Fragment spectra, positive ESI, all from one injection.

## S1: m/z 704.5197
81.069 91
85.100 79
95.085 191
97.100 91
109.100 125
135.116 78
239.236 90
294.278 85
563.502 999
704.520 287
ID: phosphatidylethanolamine; PE 33:1; C38H74NO8P; [M+H]+. Sum composition; the individual chains are not resolved. Observed at 1163 s.
Fragment ions: 81.069 = C6H9+ | 85.100 = C6H13+ | 95.085 = C7H11+ | 97.100 = C7H13+ | 109.100 = C8H13+ | 135.116 = C10H15+ | 239.236 = C16H31O+ | 294.278 = C19H36NO+ | 563.502 = C36H67O4+ | 704.520 = precursor

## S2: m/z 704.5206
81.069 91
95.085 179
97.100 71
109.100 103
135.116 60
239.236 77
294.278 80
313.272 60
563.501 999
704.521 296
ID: [M+H]+ of PE 33:1, C38H74NO8P (rule-based lipid annotation). Observed at 1147 s.
Fragment ions: 81.069 = C6H9+ | 95.085 = C7H11+ | 97.100 = C7H13+ | 109.100 = C8H13+ | 135.116 = C10H15+ | 239.236 = C16H31O+ | 294.278 = C19H36NO+ | 313.272 = C19H37O3+ | 563.501 = C36H67O4+ | 704.521 = precursor

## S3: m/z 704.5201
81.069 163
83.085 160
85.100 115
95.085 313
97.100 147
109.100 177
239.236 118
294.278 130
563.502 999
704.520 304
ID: [M+H]+ of PE 33:1, C38H74NO8P (rule-based lipid annotation). Observed at 1160 s.
Fragment ions: 81.069 = C6H9+ | 83.085 = C6H11+ | 85.100 = C6H13+ | 95.085 = C7H11+ | 97.100 = C7H13+ | 109.100 = C8H13+ | 239.236 = C16H31O+ | 294.278 = C19H36NO+ | 563.502 = C36H67O4+ | 704.520 = precursor

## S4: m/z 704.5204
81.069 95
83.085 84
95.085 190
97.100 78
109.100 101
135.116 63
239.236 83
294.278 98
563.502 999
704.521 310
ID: Lipid: PE 33:1 (C38H74NO8P, [M+H]+). Sum composition; the individual chains are not resolved. Observed at 1176 s.
Fragment ions: 81.069 = C6H9+ | 83.085 = C6H11+ | 95.085 = C7H11+ | 97.100 = C7H13+ | 109.100 = C8H13+ | 135.116 = C10H15+ | 239.236 = C16H31O+ | 294.278 = C19H36NO+ | 563.502 = C36H67O4+ | 704.521 = precursor

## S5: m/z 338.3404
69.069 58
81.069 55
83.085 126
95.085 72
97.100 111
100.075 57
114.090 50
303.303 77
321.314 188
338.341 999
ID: Ion C22H44NO+, likely [M+H]+ of C22H43NO; structure open. Observed at 1069 s.
Fragment ions: 69.069 = C5H9+ | 81.069 = C6H9+ | 83.085 = C6H11+ | 95.085 = C7H11+ | 97.100 = C7H13+ | 100.075 = C5H10NO+ | 114.090 = C6H12NO+ | 303.303 = C22H39+ (loss of H2O + NH3) | 321.314 = C22H41O+ (loss of NH3) | 338.341 = precursor

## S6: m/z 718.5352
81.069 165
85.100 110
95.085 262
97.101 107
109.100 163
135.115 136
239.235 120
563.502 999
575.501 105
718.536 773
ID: Ion formula C39H77NO8P+; adduct and structure open. Likely class: Glycerophospholipids. Observed at 1117 s.
Fragment ions: 81.069 = C6H9+ | 85.100 = C6H13+ | 95.085 = C7H11+ | 97.101 = C7H13+ | 109.100 = C8H13+ | 135.115 = C10H15+ | 239.235 = C16H31O+ | 563.502 = C36H67O4+ | 575.501 = C37H67O4+ | 718.536 = precursor

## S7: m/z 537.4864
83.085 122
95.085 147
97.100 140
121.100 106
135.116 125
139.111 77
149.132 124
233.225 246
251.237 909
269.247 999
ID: Ion formula C34H65O4+; adduct and structure open. Observed at 933 s.
Fragment ions: 83.085 = C6H11+ | 95.085 = C7H11+ | 97.100 = C7H13+ | 121.100 = C9H13+ | 135.116 = C10H15+ | 139.111 = C9H15O+ | 149.132 = C11H17+ | 233.225 = C17H29+ | 251.237 = C17H31O+ | 269.247 = C17H33O2+

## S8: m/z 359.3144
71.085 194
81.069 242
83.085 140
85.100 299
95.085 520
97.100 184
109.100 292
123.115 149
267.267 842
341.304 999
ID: Tentative: MG 18:0 (C21H42O4, [M+H]+). The spectrum gives chain length, not branching or attachment site. Observed at 975 s.
Fragment ions: 71.085 = C5H11+ | 81.069 = C6H9+ | 83.085 = C6H11+ | 85.100 = C6H13+ | 95.085 = C7H11+ | 97.100 = C7H13+ | 109.100 = C8H13+ | 123.115 = C9H15+ | 267.267 = C18H35O+ (loss of C3H8O3) | 341.304 = C21H41O3+ (loss of H2O)

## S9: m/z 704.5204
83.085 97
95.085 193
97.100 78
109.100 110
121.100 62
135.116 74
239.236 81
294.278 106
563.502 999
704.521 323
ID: phosphatidylethanolamine; PE 33:1; C38H74NO8P; [M+H]+. Sum composition; the individual chains are not resolved. Observed at 1146 s.
Fragment ions: 83.085 = C6H11+ | 95.085 = C7H11+ | 97.100 = C7H13+ | 109.100 = C8H13+ | 121.100 = C9H13+ | 135.116 = C10H15+ | 239.236 = C16H31O+ | 294.278 = C19H36NO+ | 563.502 = C36H67O4+ | 704.521 = precursor

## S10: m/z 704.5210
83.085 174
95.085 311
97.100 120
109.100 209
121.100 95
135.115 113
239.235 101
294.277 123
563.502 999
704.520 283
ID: phosphatidylethanolamine; PE 33:1; C38H74NO8P; [M+H]+. Observed at 1129 s.
Fragment ions: 83.085 = C6H11+ | 95.085 = C7H11+ | 97.100 = C7H13+ | 109.100 = C8H13+ | 121.100 = C9H13+ | 135.115 = C10H15+ | 239.235 = C16H31O+ | 294.277 = C19H36NO+ | 563.502 = C36H67O4+ | 704.520 = precursor

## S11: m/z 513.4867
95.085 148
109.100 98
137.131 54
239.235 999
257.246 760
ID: Ion formula C32H65O4+; adduct and structure open. Observed at 953 s.
Fragment ions: 95.085 = C7H11+ | 109.100 = C8H13+ | 137.131 = C10H17+ | 239.235 = C16H31O+ | 257.246 = C16H33O2+

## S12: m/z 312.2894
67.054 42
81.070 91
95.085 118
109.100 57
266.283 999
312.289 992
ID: Ion C19H38NO2+, likely [M+H]+ of C19H37NO2; structure open. Observed at 715 s.
Fragment ions: 67.054 = C5H7+ | 81.070 = C6H9+ | 95.085 = C7H11+ | 109.100 = C8H13+ | 266.283 = C18H36N+ (loss of CH2O2) | 312.289 = precursor

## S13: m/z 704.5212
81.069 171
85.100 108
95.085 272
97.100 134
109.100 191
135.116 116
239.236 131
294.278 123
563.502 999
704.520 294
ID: [M+H]+ of PE 33:1, C38H74NO8P (rule-based lipid annotation). Observed at 1144 s.
Fragment ions: 81.069 = C6H9+ | 85.100 = C6H13+ | 95.085 = C7H11+ | 97.100 = C7H13+ | 109.100 = C8H13+ | 135.116 = C10H15+ | 239.236 = C16H31O+ | 294.278 = C19H36NO+ | 563.502 = C36H67O4+ | 704.520 = precursor

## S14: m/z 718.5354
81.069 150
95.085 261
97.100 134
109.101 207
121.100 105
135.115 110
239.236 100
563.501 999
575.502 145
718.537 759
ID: Ion formula C39H77NO8P+; adduct and structure open. Observed at 1115 s.
Fragment ions: 81.069 = C6H9+ | 95.085 = C7H11+ | 97.100 = C7H13+ | 109.101 = C8H13+ | 121.100 = C9H13+ | 135.115 = C10H15+ | 239.236 = C16H31O+ | 563.501 = C36H67O4+ | 575.502 = C37H67O4+ | 718.537 = precursor

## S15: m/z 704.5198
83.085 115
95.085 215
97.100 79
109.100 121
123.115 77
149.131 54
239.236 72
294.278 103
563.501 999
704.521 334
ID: Fragments are those of a phosphatidylethanolamine. Mass fits PE 33:1, C38H74NO8P, as [M+H]+. Only the total of carbons and double bonds is known. Observed at 1132 s.
Fragment ions: 83.085 = C6H11+ | 95.085 = C7H11+ | 97.100 = C7H13+ | 109.100 = C8H13+ | 123.115 = C9H15+ | 149.131 = C11H17+ | 239.236 = C16H31O+ | 294.278 = C19H36NO+ | 563.501 = C36H67O4+ | 704.521 = precursor

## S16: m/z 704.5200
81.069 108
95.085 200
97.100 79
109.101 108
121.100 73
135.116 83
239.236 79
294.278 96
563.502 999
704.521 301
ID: Level 3: PE 33:1 | C38H74NO8P | [M+H]+. Observed at 1178 s.
Fragment ions: 81.069 = C6H9+ | 95.085 = C7H11+ | 97.100 = C7H13+ | 109.101 = C8H13+ | 121.100 = C9H13+ | 135.116 = C10H15+ | 239.236 = C16H31O+ | 294.278 = C19H36NO+ | 563.502 = C36H67O4+ | 704.521 = precursor

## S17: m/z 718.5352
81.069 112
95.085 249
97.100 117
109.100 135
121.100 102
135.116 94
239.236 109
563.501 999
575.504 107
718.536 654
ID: Ion formula C39H77NO8P+; adduct and structure open. Likely class: Glycerophospholipids. Observed at 1118 s.
Fragment ions: 81.069 = C6H9+ | 95.085 = C7H11+ | 97.100 = C7H13+ | 109.100 = C8H13+ | 121.100 = C9H13+ | 135.116 = C10H15+ | 239.236 = C16H31O+ | 563.501 = C36H67O4+ | 575.504 = C37H67O4+ | 718.536 = precursor

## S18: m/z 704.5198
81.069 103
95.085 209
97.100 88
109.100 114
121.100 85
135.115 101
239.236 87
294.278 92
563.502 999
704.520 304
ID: Level 3: PE 33:1 | C38H74NO8P | [M+H]+. Sum composition; the individual chains are not resolved. Observed at 1161 s.
Fragment ions: 81.069 = C6H9+ | 95.085 = C7H11+ | 97.100 = C7H13+ | 109.100 = C8H13+ | 121.100 = C9H13+ | 135.115 = C10H15+ | 239.236 = C16H31O+ | 294.278 = C19H36NO+ | 563.502 = C36H67O4+ | 704.520 = precursor

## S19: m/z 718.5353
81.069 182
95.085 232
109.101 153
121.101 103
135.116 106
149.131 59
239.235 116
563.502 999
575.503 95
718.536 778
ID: Ion formula C39H77NO8P+; adduct and structure open. Likely class: Glycerophospholipids. Observed at 1131 s.
Fragment ions: 81.069 = C6H9+ | 95.085 = C7H11+ | 109.101 = C8H13+ | 121.101 = C9H13+ | 135.116 = C10H15+ | 149.131 = C11H17+ | 239.235 = C16H31O+ | 563.502 = C36H67O4+ | 575.503 = C37H67O4+ | 718.536 = precursor

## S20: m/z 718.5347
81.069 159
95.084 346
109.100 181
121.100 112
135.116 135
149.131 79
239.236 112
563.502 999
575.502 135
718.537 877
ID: Ion formula C39H77NO8P+; adduct and structure open. Likely class: Glycerophospholipids. Observed at 1132 s.
Fragment ions: 81.069 = C6H9+ | 95.084 = C7H11+ | 109.100 = C8H13+ | 121.100 = C9H13+ | 135.116 = C10H15+ | 149.131 = C11H17+ | 239.236 = C16H31O+ | 563.502 = C36H67O4+ | 575.502 = C37H67O4+ | 718.537 = precursor

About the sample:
Organism or sample type: Burkholderia cenocepacia
MS platform: impact II
Time: 48 h
Strain: C5424
Medium: LB
Extract: ethyl acetate
Title: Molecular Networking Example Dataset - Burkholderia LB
